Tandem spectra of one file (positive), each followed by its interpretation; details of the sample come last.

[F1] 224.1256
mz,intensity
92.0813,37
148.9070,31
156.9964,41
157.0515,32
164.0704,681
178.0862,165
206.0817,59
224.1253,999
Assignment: Not annotated. RT 710 s.

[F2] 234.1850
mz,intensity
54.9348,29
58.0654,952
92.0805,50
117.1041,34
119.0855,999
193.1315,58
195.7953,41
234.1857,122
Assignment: Ion C15H24NO+, likely [M+H]+ of C15H23NO; structure open. (p = 0.91). RT 710 s.

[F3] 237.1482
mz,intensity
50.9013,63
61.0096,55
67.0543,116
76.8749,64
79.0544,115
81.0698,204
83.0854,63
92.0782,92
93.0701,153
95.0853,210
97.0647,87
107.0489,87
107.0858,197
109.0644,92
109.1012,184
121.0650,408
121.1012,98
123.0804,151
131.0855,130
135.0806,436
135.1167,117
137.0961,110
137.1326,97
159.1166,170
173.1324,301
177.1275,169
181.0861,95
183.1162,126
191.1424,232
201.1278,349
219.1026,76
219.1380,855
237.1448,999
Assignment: Unassigned. RT 711 s.

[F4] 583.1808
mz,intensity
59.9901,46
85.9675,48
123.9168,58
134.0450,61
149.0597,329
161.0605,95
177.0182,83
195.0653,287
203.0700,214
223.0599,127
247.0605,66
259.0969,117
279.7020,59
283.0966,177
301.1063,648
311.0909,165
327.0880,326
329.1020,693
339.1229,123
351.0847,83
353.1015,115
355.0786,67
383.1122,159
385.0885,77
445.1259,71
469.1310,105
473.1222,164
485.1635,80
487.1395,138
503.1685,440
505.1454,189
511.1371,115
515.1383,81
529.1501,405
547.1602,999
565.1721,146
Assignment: Ion formula C30H31O12+; adduct and structure open. (p = 0.98). RT 718 s.

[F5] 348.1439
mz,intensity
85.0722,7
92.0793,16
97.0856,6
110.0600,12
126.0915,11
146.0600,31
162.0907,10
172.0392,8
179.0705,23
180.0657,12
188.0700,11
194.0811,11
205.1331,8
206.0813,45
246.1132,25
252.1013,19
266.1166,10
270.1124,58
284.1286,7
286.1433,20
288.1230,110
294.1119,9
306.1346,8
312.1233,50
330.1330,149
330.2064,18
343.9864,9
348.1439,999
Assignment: Ion formula C18H22NO6+; adduct and structure open. (p = 1.00). RT 718 s.

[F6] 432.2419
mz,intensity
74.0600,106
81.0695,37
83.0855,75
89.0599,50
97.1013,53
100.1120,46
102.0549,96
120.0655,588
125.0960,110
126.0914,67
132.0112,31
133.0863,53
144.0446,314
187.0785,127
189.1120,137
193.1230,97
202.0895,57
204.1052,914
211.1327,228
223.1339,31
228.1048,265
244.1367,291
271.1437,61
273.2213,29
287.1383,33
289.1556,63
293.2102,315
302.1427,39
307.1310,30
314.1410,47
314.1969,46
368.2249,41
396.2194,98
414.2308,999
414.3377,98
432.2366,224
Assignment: Ion C21H38NO6S+, likely [M+H]+ of C21H37NO6S; structure open. (p = 0.93). RT 711 s.

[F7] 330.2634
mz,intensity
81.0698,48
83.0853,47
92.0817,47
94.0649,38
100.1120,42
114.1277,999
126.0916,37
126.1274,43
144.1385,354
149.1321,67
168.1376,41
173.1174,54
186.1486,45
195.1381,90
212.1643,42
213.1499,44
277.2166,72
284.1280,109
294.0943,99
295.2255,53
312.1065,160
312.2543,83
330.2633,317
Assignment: Ion formula C18H36NO4+; adduct and structure open. (p = 0.99). RT 714 s.

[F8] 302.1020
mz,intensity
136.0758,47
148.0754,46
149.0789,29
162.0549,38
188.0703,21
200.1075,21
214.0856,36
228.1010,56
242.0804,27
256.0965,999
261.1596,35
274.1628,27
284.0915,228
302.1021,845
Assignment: Ion C16H16NO5+, likely [M+H]+ of C16H15NO5; structure open. (p = 0.71). RT 709 s.

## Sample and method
Organism: Homo sapiens
Method: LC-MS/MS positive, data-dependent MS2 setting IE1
Treatment: vegan diet
Material: stool
Extract: lyophilized
Project: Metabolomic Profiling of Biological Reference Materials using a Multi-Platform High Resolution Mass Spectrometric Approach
Keywords: Metabolomics, Biofluid
